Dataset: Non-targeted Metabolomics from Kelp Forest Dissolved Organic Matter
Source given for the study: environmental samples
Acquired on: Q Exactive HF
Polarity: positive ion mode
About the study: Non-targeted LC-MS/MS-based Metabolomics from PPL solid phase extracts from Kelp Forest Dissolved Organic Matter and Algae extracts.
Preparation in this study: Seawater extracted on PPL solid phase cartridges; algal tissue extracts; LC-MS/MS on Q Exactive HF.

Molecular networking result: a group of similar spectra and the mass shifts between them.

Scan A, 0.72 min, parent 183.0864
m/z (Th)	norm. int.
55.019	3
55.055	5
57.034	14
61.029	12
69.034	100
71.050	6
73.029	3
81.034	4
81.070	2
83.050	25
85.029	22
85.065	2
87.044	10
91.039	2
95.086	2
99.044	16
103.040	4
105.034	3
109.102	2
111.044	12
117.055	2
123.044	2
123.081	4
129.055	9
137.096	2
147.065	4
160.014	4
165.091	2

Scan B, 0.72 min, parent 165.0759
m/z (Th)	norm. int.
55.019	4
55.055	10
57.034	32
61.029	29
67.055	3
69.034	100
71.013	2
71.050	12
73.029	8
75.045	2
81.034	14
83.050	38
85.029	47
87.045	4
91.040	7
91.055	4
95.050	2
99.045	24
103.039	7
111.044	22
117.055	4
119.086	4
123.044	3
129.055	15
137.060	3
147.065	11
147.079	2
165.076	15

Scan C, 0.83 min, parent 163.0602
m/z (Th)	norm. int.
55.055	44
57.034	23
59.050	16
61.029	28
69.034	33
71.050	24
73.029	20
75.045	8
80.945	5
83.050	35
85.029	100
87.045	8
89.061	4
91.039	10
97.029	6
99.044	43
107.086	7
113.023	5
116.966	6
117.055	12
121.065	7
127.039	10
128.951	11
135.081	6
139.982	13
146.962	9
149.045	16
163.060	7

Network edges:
A vs B: delta m/z 18.011, +H2O
B vs C: delta m/z 2.016, +H2

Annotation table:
A: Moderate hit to Mannitol, C(O)(CO)C(O)C(O)C(O)CO; C6H14O6 as [M+H]+. The formula is firmer than the structure. Compound class: Organic oxygen compounds > Organooxygen compounds.
B: Ion formula C6H13O5+; adduct and structure open. Class: Organooxygen compounds.
C: Ion formula C6H11O5+; adduct and structure open.
